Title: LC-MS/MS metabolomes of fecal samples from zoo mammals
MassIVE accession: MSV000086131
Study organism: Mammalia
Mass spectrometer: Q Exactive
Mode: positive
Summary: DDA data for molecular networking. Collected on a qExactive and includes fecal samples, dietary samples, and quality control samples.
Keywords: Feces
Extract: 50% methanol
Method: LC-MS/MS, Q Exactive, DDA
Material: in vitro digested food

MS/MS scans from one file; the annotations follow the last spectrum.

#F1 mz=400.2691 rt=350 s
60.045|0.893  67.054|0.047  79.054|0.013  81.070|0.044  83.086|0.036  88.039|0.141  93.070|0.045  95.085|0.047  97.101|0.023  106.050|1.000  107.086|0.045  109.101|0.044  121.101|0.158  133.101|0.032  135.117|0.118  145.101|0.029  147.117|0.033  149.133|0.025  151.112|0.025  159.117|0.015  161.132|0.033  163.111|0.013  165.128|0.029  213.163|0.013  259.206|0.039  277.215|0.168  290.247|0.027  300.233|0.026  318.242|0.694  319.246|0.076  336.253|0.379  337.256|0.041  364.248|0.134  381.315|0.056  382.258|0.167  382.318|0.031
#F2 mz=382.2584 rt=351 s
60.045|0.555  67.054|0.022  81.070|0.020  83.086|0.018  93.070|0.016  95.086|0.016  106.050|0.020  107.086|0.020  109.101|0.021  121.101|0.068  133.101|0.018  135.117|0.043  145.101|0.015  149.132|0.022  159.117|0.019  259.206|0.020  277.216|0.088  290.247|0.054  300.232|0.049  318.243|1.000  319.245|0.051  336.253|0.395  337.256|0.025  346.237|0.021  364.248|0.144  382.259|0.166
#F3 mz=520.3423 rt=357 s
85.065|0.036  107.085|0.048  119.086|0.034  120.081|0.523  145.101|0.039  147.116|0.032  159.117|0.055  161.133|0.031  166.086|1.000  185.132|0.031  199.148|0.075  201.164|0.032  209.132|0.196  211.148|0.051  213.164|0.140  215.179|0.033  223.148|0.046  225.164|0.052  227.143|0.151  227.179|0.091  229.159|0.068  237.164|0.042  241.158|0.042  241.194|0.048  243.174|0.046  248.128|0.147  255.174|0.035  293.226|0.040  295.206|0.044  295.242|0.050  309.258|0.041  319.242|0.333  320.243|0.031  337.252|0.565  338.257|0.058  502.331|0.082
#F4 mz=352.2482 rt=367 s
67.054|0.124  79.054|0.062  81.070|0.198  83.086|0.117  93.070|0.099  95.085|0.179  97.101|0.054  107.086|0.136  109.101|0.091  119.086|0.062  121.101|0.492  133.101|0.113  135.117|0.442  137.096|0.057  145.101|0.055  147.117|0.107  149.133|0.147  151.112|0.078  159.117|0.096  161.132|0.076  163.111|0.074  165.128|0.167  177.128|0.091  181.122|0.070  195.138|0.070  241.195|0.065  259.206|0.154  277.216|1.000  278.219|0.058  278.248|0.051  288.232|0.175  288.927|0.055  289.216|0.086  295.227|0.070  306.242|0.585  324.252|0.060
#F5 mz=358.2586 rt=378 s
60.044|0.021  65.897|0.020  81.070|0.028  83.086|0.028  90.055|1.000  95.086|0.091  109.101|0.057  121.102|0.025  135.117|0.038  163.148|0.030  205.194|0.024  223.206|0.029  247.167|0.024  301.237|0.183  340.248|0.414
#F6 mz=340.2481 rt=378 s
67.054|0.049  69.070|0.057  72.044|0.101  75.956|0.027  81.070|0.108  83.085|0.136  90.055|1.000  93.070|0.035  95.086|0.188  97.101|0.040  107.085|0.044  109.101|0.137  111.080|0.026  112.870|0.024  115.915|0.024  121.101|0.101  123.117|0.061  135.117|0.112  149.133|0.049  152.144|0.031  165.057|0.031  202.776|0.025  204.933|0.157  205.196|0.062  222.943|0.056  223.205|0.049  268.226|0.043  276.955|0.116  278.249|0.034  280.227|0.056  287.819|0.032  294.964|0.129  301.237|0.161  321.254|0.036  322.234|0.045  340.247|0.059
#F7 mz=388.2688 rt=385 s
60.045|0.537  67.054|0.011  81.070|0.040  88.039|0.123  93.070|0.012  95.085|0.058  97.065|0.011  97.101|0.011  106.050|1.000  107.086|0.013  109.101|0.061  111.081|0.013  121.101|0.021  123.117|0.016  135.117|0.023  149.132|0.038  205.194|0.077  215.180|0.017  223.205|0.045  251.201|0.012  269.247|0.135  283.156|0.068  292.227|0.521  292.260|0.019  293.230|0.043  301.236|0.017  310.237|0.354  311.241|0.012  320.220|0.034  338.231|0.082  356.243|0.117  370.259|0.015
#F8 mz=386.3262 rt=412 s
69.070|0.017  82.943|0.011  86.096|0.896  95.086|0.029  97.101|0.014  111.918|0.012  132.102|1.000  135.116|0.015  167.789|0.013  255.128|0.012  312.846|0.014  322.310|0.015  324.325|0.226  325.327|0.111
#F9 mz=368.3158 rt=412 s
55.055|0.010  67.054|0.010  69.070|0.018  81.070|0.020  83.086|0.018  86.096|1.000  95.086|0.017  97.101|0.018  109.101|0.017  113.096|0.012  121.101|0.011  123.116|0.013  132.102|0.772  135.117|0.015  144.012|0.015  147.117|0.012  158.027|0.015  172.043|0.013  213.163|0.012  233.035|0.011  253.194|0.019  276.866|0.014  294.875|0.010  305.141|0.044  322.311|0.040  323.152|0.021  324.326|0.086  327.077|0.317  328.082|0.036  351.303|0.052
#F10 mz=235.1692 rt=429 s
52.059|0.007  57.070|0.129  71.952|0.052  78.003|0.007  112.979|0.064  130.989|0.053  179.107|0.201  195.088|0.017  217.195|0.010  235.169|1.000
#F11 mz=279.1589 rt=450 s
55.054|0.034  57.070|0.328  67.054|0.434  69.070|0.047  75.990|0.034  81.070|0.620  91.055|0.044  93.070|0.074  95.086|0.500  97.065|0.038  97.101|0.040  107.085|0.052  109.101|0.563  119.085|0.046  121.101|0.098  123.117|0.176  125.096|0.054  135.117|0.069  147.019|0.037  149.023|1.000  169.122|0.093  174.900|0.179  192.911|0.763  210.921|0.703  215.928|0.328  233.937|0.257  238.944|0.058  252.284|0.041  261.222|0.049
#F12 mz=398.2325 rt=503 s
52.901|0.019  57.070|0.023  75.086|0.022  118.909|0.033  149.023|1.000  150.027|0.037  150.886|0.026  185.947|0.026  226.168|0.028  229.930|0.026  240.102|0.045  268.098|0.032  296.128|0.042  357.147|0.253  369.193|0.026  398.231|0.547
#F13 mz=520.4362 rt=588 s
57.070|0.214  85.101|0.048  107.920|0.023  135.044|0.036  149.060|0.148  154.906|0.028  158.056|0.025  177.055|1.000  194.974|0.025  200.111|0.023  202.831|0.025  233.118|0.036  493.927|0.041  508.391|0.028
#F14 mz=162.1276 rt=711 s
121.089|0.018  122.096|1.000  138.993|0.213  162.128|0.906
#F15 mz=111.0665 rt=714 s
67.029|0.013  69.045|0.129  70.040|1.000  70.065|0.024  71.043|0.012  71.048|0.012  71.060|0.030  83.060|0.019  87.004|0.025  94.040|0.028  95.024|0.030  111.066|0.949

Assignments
F1 (400.2691): Assigned ions: 106.050 C3H8NO3+, 60.045 C2H6NO+. Likely formula C21H37NO6 ([M+H]+, ion C21H38NO6+). Confidence 0.90.
F2 (382.2584): Fragment formulas: 318.243 C20H32NO2+, 60.045 C2H6NO+. Tentative composition C21H36NO5+. Confidence 0.89. Possibly an in-source product of F1.
F3 (520.3423): Peaks explained: 337.252 C24H33O+, 319.242 C24H31+, 166.086 C9H12NO2+, 120.081 C8H10N+. Composition C33H46NO4+; not identified further. Likely class: Steroids and steroid derivatives. Confidence 1.00.
F4 (352.2482): Fragments: 306.242 C19H32NO2+, 277.216 C18H29O2+. Composition C20H34NO4+; not identified further. Confidence 0.98.
F5 (358.2586): Fragment formulas: 340.248 C19H34NO4+, 90.055 C3H8NO2+. Likely formula C19H35NO5 ([M+H]+, ion C19H36NO5+). Confidence 0.98.
Candidates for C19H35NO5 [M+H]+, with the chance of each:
0.17 16-[[(1S)-1-carboxyethyl]amino]-16-oxohexadecanoic acid, CC(NC(=O)CCCCCCCCCCCCCCC(=O)O)C(=O)O (in silico)
0.06 CN(CC(=O)O)C(=O)CCCCCCCCCCCCCCC(=O)O (in silico)
0.77 not listed
F6 (340.2481): Main product ions: 301.237 C17H33O4+, 109.101 C8H13+, 95.086 C7H11+, 90.055 C3H8NO2+. Composition C19H34NO4+; not identified further. Confidence 0.99.
F7 (388.2688): Fragment formulas: 106.050 C3H8NO3+, 60.045 C2H6NO+. Likely formula C20H37NO6 ([M+H]+, ion C20H38NO6+). Confidence 0.99.
Candidates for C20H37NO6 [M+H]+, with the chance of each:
0.12 COC(=O)CCCCCCCCCCCCCCC(=O)NC(CO)C(=O)O (in silico)
0.09 O=C(O)CCCCCCCCCCCCCCCC(=O)NC(CO)C(=O)O (in silico)
0.79 not listed
F8 (386.3262): Composition C22H44NO4+; not identified further.
F9 (368.3158): Lipid FA 16:1 amide of leucine (C22H41NO3, [M+H]+); chains and positions are not fixed.
F10 (235.1692): Assigned ions: 179.107 C11H15O2+, 57.070 C4H9+. Likely formula C15H22O2 ([M+H]+, ion C15H23O2+). Confidence 0.96.
Candidates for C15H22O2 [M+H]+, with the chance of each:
0.47 3,5-Ditert-butyl-4-hydroxybenzaldehyde, CC(C)(C)c1cc(C=O)cc(C(C)(C)C)c1O
0.10 3,5-Di-tert-butylsalicylaldehyde, CC(C)(C)c1cc(C=O)c(O)c(C(C)(C)C)c1
0.03 5-tert-butyl-2,2,7-trimethyl-3H-1-benzofuran-6-ol, Cc1c(O)c(C(C)(C)C)cc2c1OC(C)(C)C2
0.40 not listed
F11 (279.1589): Main product ions: 149.023 C8H5O3+, 109.101 C8H13+, 81.070 C6H9+. Likely formula C16H22O4 ([M+H]+, ion C16H23O4+). Confidence 0.96.
Candidates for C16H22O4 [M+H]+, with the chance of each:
0.30 Dibutyl phthalate, CCCCOC(=O)c1ccccc1C(=O)OCCCC
0.11 Diisobutyl phthalate, CC(C)COC(=O)c1ccccc1C(=O)OCC(C)C
0.03 di-sec-butyl phthalate, CCC(C)OC(=O)c1ccccc1C(=O)OC(C)CC
0.56 not listed
F12 (398.2325): Assigned ions: 296.128 C18H18NO3+, 240.102 C15H14NO2+, 149.023 C8H5O3+. Composition C24H32NO4+; not identified further. Confidence 1.00.
F13 (520.4362): Fragments: 177.055 C10H9O3+, 149.060 C9H9O2+, 57.070 C4H9+. Likely formula C32H54O4 ([M+NH4]+, ion C32H58NO4+). Confidence 0.98.
F14 (162.1276): Composition C11H16N+; not identified further. Confidence 0.98.
F15 (111.0665): Composition C4H7N4+; not identified further.
